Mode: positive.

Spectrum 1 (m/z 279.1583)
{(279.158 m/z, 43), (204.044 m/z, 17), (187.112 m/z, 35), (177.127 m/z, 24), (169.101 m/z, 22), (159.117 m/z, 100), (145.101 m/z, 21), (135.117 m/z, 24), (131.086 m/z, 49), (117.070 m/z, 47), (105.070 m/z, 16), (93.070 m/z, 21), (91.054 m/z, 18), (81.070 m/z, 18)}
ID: Ion formula C16H23O4+; adduct and structure open. Eluted at 3.5 min.
Peak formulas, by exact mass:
m/z 279.158 precursor
m/z 187.112 C13H15O+ (C3H8O3 lost)
m/z 177.127 C12H17O+
m/z 169.101 C13H13+
m/z 159.117 C12H15+
m/z 145.101 C11H13+
m/z 135.117 C10H15+
m/z 131.086 C10H11+
m/z 117.070 C9H9+
m/z 105.070 C8H9+
m/z 93.070 C7H9+
m/z 91.054 C7H7+
m/z 81.070 C6H9+

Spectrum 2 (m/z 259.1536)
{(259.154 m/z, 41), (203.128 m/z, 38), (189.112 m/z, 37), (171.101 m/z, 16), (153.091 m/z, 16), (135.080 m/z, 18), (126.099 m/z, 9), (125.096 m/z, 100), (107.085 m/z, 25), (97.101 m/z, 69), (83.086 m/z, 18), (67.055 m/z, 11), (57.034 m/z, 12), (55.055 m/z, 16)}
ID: Ion formula C13H23O5+; adduct and structure open. Class: Fatty Acyls. Possibly formed in the source. Eluted at 3.2 min.
Peak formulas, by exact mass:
m/z 259.154 precursor
m/z 203.128 C10H19O4+ (C3H4O lost)
m/z 189.112 C9H17O4+ (C4H6O lost)
m/z 171.101 C9H15O3+ (C4H8O2 lost)
m/z 153.091 C9H13O2+
m/z 135.080 C9H11O+
m/z 125.096 C8H13O+
m/z 107.085 C8H11+
m/z 97.101 C7H13+
m/z 83.086 C6H11+
m/z 67.055 C5H7+
m/z 57.034 C3H5O+
m/z 55.055 C4H7+

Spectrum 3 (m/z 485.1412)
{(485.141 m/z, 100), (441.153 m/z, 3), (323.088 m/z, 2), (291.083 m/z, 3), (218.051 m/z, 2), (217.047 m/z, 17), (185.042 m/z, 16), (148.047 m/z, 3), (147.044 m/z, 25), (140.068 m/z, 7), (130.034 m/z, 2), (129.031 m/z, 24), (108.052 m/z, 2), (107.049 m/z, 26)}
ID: Ion C23H26NaO10+, likely [M+Na]+ of C23H26O10; structure open. Eluted at 3.3 min.
Chance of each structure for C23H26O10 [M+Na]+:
Populoside c, COc1cc(C=CC(=O)OCc2ccccc2OC2OC(CO)C(O)C(O)C2O)ccc1O, p=10%
none of these, p=90%
Peak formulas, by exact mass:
m/z 485.141 precursor
m/z 441.153 C22H26NaO8+ (CO2 lost)
m/z 323.088 C17H16NaO5+
m/z 291.083 C13H16NaO6+
m/z 217.047 C10H10NaO4+
m/z 185.042 C6H10NaO5+
m/z 147.044 C9H7O2+
m/z 129.031 C7H6NaO+
m/z 107.049 C7H7O+

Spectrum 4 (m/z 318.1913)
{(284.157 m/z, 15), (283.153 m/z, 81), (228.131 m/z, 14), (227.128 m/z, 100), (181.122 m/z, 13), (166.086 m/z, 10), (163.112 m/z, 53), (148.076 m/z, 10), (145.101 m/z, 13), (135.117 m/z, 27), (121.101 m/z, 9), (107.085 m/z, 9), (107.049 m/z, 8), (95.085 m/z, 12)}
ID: Ion C15H28NO6+, likely [M+NH4]+ of C15H24O6; structure open. Eluted at 3.0 min.
Peak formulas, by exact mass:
m/z 283.153 C15H23O5+ (H2O + NH3 lost)
m/z 227.128 C12H19O4+ (C3H9NO2 lost)
m/z 181.122 C11H17O2+
m/z 166.086 C9H12NO2+
m/z 163.112 C11H15O+
m/z 145.101 C11H13+
m/z 135.117 C10H15+
m/z 121.101 C9H13+
m/z 107.085 C8H11+
m/z 107.049 C7H7O+
m/z 95.085 C7H11+

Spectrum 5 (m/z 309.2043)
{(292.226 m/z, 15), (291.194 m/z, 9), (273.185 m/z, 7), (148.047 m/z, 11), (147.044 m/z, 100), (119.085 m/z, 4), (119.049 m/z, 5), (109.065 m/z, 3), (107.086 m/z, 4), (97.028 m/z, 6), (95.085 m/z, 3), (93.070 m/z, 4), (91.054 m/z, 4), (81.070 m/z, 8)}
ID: Ion formula C18H29O4+; adduct and structure open. Eluted at 3.3 min.
Peak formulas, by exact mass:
m/z 291.194 C18H27O3+ (H2O lost)
m/z 273.185 C18H25O2+ (2 H2O lost)
m/z 147.044 C9H7O2+
m/z 119.049 C8H7O+
m/z 107.086 C8H11+
m/z 97.028 C5H5O2+
m/z 81.070 C6H9+

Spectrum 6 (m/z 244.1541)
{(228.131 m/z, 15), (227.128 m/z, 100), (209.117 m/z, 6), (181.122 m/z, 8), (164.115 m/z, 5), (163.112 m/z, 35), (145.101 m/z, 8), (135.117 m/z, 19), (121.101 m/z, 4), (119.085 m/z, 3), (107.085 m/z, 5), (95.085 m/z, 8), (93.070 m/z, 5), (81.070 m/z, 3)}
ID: Ion formula C12H22NO4+; adduct and structure open. Eluted at 3.3 min.
Peak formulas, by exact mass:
m/z 227.128 C12H19O4+ (NH3 lost)
m/z 209.117 C12H17O3+ (H2O + NH3 lost)
m/z 181.122 C11H17O2+ (CH5NO2 lost)
m/z 163.112 C11H15O+ (CH7NO3 lost)
m/z 145.101 C11H13+ (CH9NO4 lost)
m/z 135.117 C10H15+
m/z 121.101 C9H13+
m/z 107.085 C8H11+
m/z 95.085 C7H11+
m/z 93.070 C7H9+

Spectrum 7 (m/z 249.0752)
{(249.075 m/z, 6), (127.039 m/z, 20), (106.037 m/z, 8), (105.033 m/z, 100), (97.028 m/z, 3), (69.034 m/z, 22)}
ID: Ion formula C13H13O5+; adduct and structure open. Eluted at 3.1 min.
Chance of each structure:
O=C(OC1C2OCC(O2)C2OC21)c1ccccc1 as [M+H]+, p=17%
O=C(OC1COC2C(=O)COC12)c1ccccc1 as [M+H]+, p=14%
O=C(OC1C(O)C2COC(O2)C1O)c1ccccc1 as [M+H-H2O]+, p=5%
O=C(OC1C2COC(O2)C2OC12)c1ccccc1 as [M+H]+ (in silico), p=3%
none of these, p=61%
Peak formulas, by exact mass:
m/z 249.075 precursor
m/z 127.039 C6H7O3+
m/z 105.033 C7H5O+
m/z 69.034 C4H5O+

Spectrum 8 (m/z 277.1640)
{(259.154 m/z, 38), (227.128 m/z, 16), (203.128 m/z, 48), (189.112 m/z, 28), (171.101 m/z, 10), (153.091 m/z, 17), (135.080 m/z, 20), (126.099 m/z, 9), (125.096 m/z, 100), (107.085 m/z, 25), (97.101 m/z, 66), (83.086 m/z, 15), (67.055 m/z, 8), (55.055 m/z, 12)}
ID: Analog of Azelaic acid (O=C(O)CCCCCCCC(=O)O); mass difference +88.0524, +C4H8O2. So [M+H]+ of C13H24O6. Treat the relationship as a lead only. Eluted at 3.2 min.
Peak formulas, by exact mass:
m/z 259.154 C13H23O5+ (H2O lost)
m/z 189.112 C9H17O4+ (C4H8O2 lost)
m/z 171.101 C9H15O3+
m/z 135.080 C9H11O+
m/z 125.096 C8H13O+
m/z 107.085 C8H11+
m/z 97.101 C7H13+
m/z 83.086 C6H11+
m/z 67.055 C5H7+
m/z 55.055 C4H7+

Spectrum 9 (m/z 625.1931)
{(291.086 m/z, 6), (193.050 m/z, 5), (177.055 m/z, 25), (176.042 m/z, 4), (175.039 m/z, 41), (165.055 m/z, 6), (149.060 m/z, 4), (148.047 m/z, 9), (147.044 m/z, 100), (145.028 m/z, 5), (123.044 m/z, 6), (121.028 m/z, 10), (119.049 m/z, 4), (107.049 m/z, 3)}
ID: Ion formula C32H33O13+; adduct and structure open. Eluted at 3.5 min.
Peak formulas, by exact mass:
m/z 291.086 C15H15O6+
m/z 193.050 C10H9O4+
m/z 177.055 C10H9O3+
m/z 175.039 C10H7O3+
m/z 165.055 C9H9O3+
m/z 147.044 C9H7O2+
m/z 145.028 C9H5O2+
m/z 123.044 C7H7O2+
m/z 121.028 C7H5O2+

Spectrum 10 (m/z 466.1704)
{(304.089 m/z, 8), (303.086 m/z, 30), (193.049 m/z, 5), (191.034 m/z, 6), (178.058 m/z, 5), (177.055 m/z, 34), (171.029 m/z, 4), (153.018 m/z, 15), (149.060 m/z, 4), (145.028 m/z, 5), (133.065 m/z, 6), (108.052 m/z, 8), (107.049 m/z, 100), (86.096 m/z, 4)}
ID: C22H24O10, [M+NH4]+: 2-(beta-D-Glucopyranosyloxy)benzyl (2E)-3-(3,4-dihydroxyphenyl)acrylate or an isomer (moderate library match). O=C(C=Cc1ccc(O)c(O)c1)OCc1ccccc1OC1OC(CO)C(O)C(O)C1O. (Organic oxygen compounds > Organooxygen compounds). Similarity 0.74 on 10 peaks. Eluted at 3.0 min.
Peak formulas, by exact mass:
m/z 193.049 C10H9O4+
m/z 177.055 C10H9O3+
m/z 149.060 C9H9O2+
m/z 133.065 C9H9O+
m/z 107.049 C7H7O+

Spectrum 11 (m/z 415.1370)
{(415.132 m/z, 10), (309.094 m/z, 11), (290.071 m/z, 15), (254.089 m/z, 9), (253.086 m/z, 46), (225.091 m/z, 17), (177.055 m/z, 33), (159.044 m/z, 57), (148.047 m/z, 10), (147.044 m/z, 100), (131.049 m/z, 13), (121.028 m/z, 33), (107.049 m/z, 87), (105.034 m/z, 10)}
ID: Ion formula C22H23O8+; adduct and structure open. Eluted at 3.0 min.
Peak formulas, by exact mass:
m/z 253.086 C16H13O3+
m/z 225.091 C15H13O2+
m/z 177.055 C10H9O3+
m/z 159.044 C10H7O2+
m/z 147.044 C9H7O2+
m/z 131.049 C9H7O+
m/z 121.028 C7H5O2+
m/z 107.049 C7H7O+
m/z 105.034 C7H5O+

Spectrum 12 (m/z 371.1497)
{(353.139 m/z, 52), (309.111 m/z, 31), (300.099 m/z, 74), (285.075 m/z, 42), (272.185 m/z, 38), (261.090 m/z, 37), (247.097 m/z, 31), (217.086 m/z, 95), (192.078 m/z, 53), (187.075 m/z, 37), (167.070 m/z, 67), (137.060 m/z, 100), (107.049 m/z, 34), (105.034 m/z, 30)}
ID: Formula only (level 4): ion C21H23O6+; adduct uncertain. Eluted at 3.3 min.
Peak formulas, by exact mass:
m/z 353.139 C21H21O5+ (H2O lost)
m/z 309.111 C19H17O4+ (C2H6O2 lost)
m/z 300.099 C17H16O5+•
m/z 285.075 C16H13O5+ (C5H10O lost)
m/z 261.090 C18H13O2+
m/z 247.097 C14H15O4+
m/z 217.086 C13H13O3+
m/z 192.078 C11H12O3+•
m/z 187.075 C12H11O2+
m/z 167.070 C9H11O3+
m/z 137.060 C8H9O2+
m/z 107.049 C7H7O+
m/z 105.034 C7H5O+

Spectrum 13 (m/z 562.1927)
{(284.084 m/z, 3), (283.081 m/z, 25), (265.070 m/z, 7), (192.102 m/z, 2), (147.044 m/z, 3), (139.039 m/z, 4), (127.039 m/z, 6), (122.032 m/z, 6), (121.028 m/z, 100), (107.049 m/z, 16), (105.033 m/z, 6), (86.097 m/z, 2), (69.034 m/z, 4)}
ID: Ion C27H32NO12+, likely [M+NH4]+ of C27H28O12; structure open. Eluted at 3.1 min.
Peak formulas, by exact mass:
m/z 283.081 C13H15O7+
m/z 265.070 C13H13O6+
m/z 127.039 C6H7O3+
m/z 121.028 C7H5O2+
m/z 107.049 C7H7O+
m/z 105.033 C7H5O+

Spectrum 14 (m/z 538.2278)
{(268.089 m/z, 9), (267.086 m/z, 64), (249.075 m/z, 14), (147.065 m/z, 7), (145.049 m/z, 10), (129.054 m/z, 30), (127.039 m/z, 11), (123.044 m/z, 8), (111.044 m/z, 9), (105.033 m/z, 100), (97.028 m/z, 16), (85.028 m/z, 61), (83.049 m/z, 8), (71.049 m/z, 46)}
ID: Ion C26H36NO11+, likely [M+NH4]+ of C26H32O11; structure open. Eluted at 3.2 min.
Peak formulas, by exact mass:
m/z 267.086 C13H15O6+
m/z 249.075 C13H13O5+
m/z 147.065 C6H11O4+
m/z 145.049 C6H9O4+
m/z 129.054 C6H9O3+
m/z 127.039 C6H7O3+
m/z 123.044 C7H7O2+
m/z 111.044 C6H7O2+
m/z 105.033 C7H5O+
m/z 97.028 C5H5O2+
m/z 85.028 C4H5O2+
m/z 83.049 C5H7O+
m/z 71.049 C4H7O+

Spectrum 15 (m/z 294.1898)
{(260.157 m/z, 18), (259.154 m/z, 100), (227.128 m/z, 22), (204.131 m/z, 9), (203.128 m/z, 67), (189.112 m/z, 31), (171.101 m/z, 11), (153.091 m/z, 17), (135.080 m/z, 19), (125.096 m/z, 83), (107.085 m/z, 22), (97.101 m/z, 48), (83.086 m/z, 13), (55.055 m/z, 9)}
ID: Ion C13H28NO6+, likely [M+NH4]+ of C13H24O6; structure open. Eluted at 3.2 min.
Chance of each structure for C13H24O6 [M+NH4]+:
9-O-(2,3-dihydroxypropyl) 1-O-methyl nonanedioate, COC(=O)CCCCCCCC(=O)OCC(O)CO (in silico), p=9%
COC(=O)CCCCCCCC(=O)OC(CO)CO (in silico), p=3%
none of these, p=88%
Peak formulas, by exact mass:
m/z 259.154 C13H23O5+ (H2O + NH3 lost)
m/z 227.128 C12H19O4+ (CH9NO2 lost)
m/z 203.128 C10H19O4+ (C3H9NO2 lost)
m/z 189.112 C9H17O4+
m/z 153.091 C9H13O2+
m/z 135.080 C9H11O+
m/z 125.096 C8H13O+
m/z 107.085 C8H11+
m/z 97.101 C7H13+
m/z 83.086 C6H11+
m/z 55.055 C4H7+

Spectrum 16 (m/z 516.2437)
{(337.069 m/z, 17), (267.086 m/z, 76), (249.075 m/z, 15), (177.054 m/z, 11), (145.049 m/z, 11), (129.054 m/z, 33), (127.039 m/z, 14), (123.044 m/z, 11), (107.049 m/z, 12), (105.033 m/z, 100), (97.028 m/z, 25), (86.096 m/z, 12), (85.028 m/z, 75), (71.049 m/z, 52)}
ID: Ion C24H38NO11+, likely [M+NH4]+ of C24H34O11; structure open. Eluted at 3.1 min.
Peak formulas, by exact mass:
m/z 267.086 C13H15O6+
m/z 249.075 C13H13O5+
m/z 177.054 C10H9O3+
m/z 145.049 C6H9O4+
m/z 129.054 C6H9O3+
m/z 127.039 C6H7O3+
m/z 123.044 C7H7O2+
m/z 107.049 C7H7O+
m/z 105.033 C7H5O+
m/z 97.028 C5H5O2+
m/z 85.028 C4H5O2+
m/z 71.049 C4H7O+

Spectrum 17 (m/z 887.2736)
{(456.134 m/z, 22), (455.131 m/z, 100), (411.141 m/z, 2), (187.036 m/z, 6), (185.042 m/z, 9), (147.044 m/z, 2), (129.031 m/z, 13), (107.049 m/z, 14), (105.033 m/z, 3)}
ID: Ion C44H48NaO18+, likely [2M+Na]+ of C22H24O9; structure open. Another ion of the same compound would help confirm this. Eluted at 3.2 min.
Peak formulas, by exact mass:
m/z 187.036 C9H8NaO3+
m/z 185.042 C6H10NaO5+
m/z 129.031 C7H6NaO+
m/z 107.049 C7H7O+

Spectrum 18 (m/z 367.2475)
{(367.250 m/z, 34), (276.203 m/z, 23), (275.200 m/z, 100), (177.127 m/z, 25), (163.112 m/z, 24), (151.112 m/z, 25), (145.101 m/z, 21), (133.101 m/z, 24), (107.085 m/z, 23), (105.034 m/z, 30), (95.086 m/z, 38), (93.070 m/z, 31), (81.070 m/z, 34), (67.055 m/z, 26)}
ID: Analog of MG 18:3; mass difference +13.9793, +O -H2. That gives C21H34O5 ([M+H]+). The formula is firmer than the structure. Eluted at 3.1 min.
Peak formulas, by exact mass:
m/z 367.250 precursor
m/z 275.200 C18H27O2+ (C3H8O3 lost)
m/z 177.127 C12H17O+
m/z 163.112 C11H15O+
m/z 151.112 C10H15O+
m/z 145.101 C11H13+
m/z 133.101 C10H13+
m/z 107.085 C8H11+
m/z 105.034 C7H5O+
m/z 95.086 C7H11+
m/z 93.070 C7H9+
m/z 81.070 C6H9+
m/z 67.055 C5H7+

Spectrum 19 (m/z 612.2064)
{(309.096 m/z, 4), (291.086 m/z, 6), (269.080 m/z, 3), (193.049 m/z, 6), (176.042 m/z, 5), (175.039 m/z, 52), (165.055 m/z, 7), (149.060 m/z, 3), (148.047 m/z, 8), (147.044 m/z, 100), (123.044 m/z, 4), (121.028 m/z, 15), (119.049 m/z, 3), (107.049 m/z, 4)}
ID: Ion C31H34NO12+, likely [M+NH4]+ of C31H30O12; structure open. Eluted at 3.4 min.
Peak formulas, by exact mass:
m/z 291.086 C15H15O6+
m/z 193.049 C10H9O4+
m/z 175.039 C10H7O3+
m/z 165.055 C9H9O3+
m/z 147.044 C9H7O2+
m/z 123.044 C7H7O2+
m/z 121.028 C7H5O2+

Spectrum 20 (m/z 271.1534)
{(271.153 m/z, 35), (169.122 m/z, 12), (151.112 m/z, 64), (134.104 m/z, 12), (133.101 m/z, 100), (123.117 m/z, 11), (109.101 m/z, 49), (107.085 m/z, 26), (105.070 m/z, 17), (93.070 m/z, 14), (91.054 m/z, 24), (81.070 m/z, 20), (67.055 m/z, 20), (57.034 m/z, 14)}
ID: Ion formula C14H23O5+; adduct and structure open. Eluted at 3.1 min.
Peak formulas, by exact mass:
m/z 271.153 precursor
m/z 169.122 C10H17O2+
m/z 151.112 C10H15O+
m/z 133.101 C10H13+
m/z 123.117 C9H15+
m/z 109.101 C8H13+
m/z 107.085 C8H11+
m/z 105.070 C8H9+
m/z 93.070 C7H9+
m/z 91.054 C7H7+
m/z 81.070 C6H9+
m/z 67.055 C5H7+
m/z 57.034 C3H5O+

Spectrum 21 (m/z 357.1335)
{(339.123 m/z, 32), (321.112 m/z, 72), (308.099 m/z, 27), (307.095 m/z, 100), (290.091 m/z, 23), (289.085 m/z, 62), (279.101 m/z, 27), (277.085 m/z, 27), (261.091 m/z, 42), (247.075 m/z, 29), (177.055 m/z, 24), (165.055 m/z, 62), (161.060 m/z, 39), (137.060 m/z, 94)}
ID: Ion formula C20H21O6+; adduct and structure open. Eluted at 3.4 min.
Peak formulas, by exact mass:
m/z 339.123 C20H19O5+ (H2O lost)
m/z 321.112 C20H17O4+ (2 H2O lost)
m/z 307.095 C19H15O4+ (CH6O2 lost)
m/z 289.085 C19H13O3+ (CH8O3 lost)
m/z 279.101 C18H15O3+ (C2H6O3 lost)
m/z 277.085 C18H13O3+ (C2H8O3 lost)
m/z 261.091 C18H13O2+ (C2H8O4 lost)
m/z 247.075 C17H11O2+
m/z 177.055 C10H9O3+
m/z 165.055 C9H9O3+
m/z 161.060 C10H9O2+
m/z 137.060 C8H9O2+

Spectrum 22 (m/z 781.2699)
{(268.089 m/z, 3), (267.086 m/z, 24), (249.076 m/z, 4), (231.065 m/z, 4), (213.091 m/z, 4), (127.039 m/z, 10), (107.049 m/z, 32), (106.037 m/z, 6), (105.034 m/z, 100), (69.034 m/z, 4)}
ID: Ion formula C40H45O16+; adduct and structure open. Eluted at 3.1 min.
Chance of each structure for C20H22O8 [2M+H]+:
populin, O=C(OCC1OC(Oc2ccccc2CO)C(O)C(O)C1O)c1ccccc1, p=17%
none of these, p=83%
Peak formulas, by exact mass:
m/z 267.086 C13H15O6+
m/z 249.076 C13H13O5+
m/z 127.039 C6H7O3+
m/z 107.049 C7H7O+
m/z 105.034 C7H5O+
m/z 69.034 C4H5O+

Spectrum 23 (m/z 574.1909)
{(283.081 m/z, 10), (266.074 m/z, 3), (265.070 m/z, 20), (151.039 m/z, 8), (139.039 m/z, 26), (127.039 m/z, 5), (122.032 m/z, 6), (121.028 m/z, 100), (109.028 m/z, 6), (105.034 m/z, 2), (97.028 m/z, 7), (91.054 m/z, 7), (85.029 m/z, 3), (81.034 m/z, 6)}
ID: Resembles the [M+NH4]+ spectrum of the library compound (O=C(OCC1OC(Oc2cc(O)c(C(=O)CCc3ccc(O)cc3)c(O)c2)C(O)C(O)C1O)c1cc(O)c(O)c(O)c1, m/z 606.1817); the precursor differs by -O2. That gives C28H28O12 ([M+NH4]+). The link is tentative. Eluted at 3.5 min.
Peak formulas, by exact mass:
m/z 283.081 C13H15O7+
m/z 265.070 C13H13O6+
m/z 151.039 C8H7O3+
m/z 139.039 C7H7O3+
m/z 127.039 C6H7O3+
m/z 121.028 C7H5O2+
m/z 109.028 C6H5O2+
m/z 97.028 C5H5O2+
m/z 85.029 C4H5O2+
m/z 81.034 C5H5O+

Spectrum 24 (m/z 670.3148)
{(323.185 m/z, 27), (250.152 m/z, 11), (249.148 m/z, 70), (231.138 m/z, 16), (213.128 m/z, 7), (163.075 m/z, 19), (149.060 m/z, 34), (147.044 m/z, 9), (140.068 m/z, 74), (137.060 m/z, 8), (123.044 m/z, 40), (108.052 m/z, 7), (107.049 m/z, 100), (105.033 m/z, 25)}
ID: C36H41FN7O5+ fits the precursor and fragments; [M+H]+ of C36H40FN7O5. Structure not assigned. Eluted at 3.5 min.
Peak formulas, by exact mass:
m/z 149.060 C9H9O2+
m/z 123.044 C7H7O2+
m/z 107.049 C7H7O+
m/z 105.033 C7H5O+

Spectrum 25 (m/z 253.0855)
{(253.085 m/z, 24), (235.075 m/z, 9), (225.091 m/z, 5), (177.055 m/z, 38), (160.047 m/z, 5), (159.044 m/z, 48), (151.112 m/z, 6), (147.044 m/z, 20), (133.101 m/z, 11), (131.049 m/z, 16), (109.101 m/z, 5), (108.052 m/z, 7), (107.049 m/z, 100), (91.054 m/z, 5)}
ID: Level 3: related to the [M+H-H2O]+ ion of 3-[4-methoxy-3-(phenoxymethyl)phenyl]prop-2-enoic acid, COc1ccc(C=CC(=O)O)cc1COc1ccccc1, with -CH2 (-14.0157 Da). Ion formula C16H13O3+. Treat the relationship as a lead only. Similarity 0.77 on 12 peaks. Eluted at 3.2 min.
Peak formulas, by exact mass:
m/z 253.085 precursor
m/z 235.075 C16H11O2+ (H2O lost)
m/z 177.055 C10H9O3+ (C6H4 lost)
m/z 159.044 C10H7O2+ (C6H6O lost)
m/z 147.044 C9H7O2+
m/z 131.049 C9H7O+
m/z 107.049 C7H7O+
m/z 91.054 C7H7+

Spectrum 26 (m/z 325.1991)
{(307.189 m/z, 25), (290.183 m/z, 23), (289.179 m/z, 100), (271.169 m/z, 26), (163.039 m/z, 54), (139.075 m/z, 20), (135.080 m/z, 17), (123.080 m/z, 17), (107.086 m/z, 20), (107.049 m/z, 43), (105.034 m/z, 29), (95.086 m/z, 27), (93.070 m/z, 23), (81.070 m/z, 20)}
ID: Ion formula probably C18H29O5+. Eluted at 3.6 min.
Peak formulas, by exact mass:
m/z 307.189 C18H27O4+ (H2O lost)
m/z 289.179 C18H25O3+ (2 H2O lost)
m/z 271.169 C18H23O2+ (3 H2O lost)
m/z 163.039 C9H7O3+
m/z 139.075 C8H11O2+
m/z 135.080 C9H11O+
m/z 123.080 C8H11O+
m/z 107.086 C8H11+
m/z 107.049 C7H7O+
m/z 105.034 C7H5O+
m/z 95.086 C7H11+
m/z 93.070 C7H9+
m/z 81.070 C6H9+

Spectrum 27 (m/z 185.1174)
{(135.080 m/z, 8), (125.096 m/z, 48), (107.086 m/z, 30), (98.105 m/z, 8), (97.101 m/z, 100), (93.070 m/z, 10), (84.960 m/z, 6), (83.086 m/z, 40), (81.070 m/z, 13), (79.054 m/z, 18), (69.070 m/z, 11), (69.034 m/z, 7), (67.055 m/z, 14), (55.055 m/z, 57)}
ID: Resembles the [M+H-H2O]+ spectrum of Azelaic acid (O=C(O)CCCCCCCC(=O)O, m/z 171.1016); the precursor differs by +CH2. Ion formula C10H17O3+. Suggests one more CH2 (methylated form or homolog). The scaffold is a hypothesis. Eluted at 3.5 min.
Peak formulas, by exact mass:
m/z 135.080 C9H11O+ (CH6O2 lost)
m/z 125.096 C8H13O+ (C2H4O2 lost)
m/z 107.086 C8H11+ (C2H6O3 lost)
m/z 97.101 C7H13+ (C3H4O3 lost)
m/z 93.070 C7H9+ (C3H8O3 lost)
m/z 83.086 C6H11+
m/z 81.070 C6H9+
m/z 79.054 C6H7+
m/z 69.070 C5H9+
m/z 69.034 C4H5O+
m/z 67.055 C5H7+
m/z 55.055 C4H7+

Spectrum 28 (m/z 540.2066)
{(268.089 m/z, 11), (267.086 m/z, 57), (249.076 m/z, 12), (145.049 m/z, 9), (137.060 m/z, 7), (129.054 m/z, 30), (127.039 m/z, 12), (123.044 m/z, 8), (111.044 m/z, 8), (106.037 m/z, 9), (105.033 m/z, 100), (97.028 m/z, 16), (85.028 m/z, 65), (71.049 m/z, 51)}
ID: Ion C25H34NO12+, likely [M+NH4]+ of C25H30O12; structure open. Class: Organooxygen compounds. Eluted at 3.0 min.
Peak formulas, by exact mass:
m/z 267.086 C13H15O6+
m/z 249.076 C13H13O5+
m/z 145.049 C6H9O4+
m/z 137.060 C8H9O2+
m/z 129.054 C6H9O3+
m/z 127.039 C6H7O3+
m/z 123.044 C7H7O2+
m/z 111.044 C6H7O2+
m/z 105.033 C7H5O+
m/z 97.028 C5H5O2+
m/z 85.028 C4H5O2+
m/z 71.049 C4H7O+

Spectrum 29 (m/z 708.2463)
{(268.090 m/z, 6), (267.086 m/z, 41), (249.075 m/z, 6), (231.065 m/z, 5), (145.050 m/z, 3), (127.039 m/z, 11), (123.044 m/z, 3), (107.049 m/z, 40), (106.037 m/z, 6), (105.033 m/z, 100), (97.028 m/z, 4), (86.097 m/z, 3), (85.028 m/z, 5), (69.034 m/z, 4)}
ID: Ion C33H42NO16+, likely [M+NH4]+ of C33H38O16; structure open. Class: Organooxygen compounds. Eluted at 3.5 min.
Peak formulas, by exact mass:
m/z 267.086 C13H15O6+
m/z 249.075 C13H13O5+
m/z 231.065 C13H11O4+
m/z 127.039 C6H7O3+
m/z 107.049 C7H7O+
m/z 105.033 C7H5O+
m/z 85.028 C4H5O2+

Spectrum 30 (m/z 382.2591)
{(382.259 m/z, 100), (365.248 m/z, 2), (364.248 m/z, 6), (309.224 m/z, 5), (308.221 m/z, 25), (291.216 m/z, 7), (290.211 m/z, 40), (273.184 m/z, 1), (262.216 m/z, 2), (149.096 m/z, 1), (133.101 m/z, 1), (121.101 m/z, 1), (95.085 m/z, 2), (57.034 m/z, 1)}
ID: Ion C21H36NO5+, likely [M+H]+ of C21H35NO5; structure open. Eluted at 3.1 min.
Peak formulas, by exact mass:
m/z 382.259 precursor
m/z 364.248 C21H34NO4+ (H2O lost)
m/z 308.221 C18H30NO3+ (C3H6O2 lost)
m/z 290.211 C18H28NO2+ (C3H8O3 lost)
m/z 262.216 C17H28NO+
m/z 95.085 C7H11+

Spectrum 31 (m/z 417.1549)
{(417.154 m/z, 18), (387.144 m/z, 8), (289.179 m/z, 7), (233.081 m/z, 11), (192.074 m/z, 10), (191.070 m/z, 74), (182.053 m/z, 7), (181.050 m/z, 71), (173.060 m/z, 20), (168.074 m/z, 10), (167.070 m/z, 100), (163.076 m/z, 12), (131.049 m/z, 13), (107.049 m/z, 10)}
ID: Ion formula C22H25O8+; adduct and structure open. Class: Furanoid lignans. Eluted at 3.5 min.
Peak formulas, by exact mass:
m/z 417.154 precursor
m/z 387.144 C21H23O7+ (CH2O lost)
m/z 233.081 C13H13O4+
m/z 191.070 C11H11O3+
m/z 181.050 C9H9O4+
m/z 173.060 C11H9O2+
m/z 167.070 C9H11O3+
m/z 163.076 C10H11O2+
m/z 131.049 C9H7O+
m/z 107.049 C7H7O+

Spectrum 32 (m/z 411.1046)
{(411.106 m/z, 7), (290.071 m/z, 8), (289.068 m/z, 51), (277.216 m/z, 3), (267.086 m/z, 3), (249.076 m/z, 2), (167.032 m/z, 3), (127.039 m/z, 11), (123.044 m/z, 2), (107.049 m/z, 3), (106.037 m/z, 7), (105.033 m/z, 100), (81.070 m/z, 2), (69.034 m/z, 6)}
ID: Ion C20H20NaO8+, likely [M+Na]+ of C20H20O8; structure open. Eluted at 3.4 min.
Peak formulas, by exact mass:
m/z 411.106 precursor
m/z 289.068 C13H14NaO6+
m/z 127.039 C6H7O3+
m/z 105.033 C7H5O+
m/z 69.034 C4H5O+

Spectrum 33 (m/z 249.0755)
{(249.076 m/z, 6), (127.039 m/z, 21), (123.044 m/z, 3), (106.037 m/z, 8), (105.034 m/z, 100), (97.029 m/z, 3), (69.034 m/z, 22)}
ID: Ion formula C13H13O5+; adduct and structure open. Eluted at 3.6 min.
Chance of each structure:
O=C(OC1C2OCC(O2)C2OC21)c1ccccc1 as [M+H]+, p=17%
O=C(OC1COC2C(=O)COC12)c1ccccc1 as [M+H]+, p=14%
O=C(OC1C(O)C2COC(O2)C1O)c1ccccc1 as [M+H-H2O]+, p=5%
O=C(OC1C2COC(O2)C2OC12)c1ccccc1 as [M+H]+ (in silico), p=3%
none of these, p=61%
Peak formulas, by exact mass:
m/z 249.076 precursor
m/z 127.039 C6H7O3+
m/z 105.034 C7H5O+
m/z 69.034 C4H5O+

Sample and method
Species: Mus musculus
Instrument: Q Exactive
Preparation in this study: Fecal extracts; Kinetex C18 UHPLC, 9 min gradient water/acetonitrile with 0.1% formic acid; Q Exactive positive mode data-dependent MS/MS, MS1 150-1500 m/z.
Method: C18 UHPLC, Q Exactive, positive mode
Strain: C57BL/6N
Material: feces
Study: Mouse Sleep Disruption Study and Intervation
Keywords: Sleep Disruption
Accession: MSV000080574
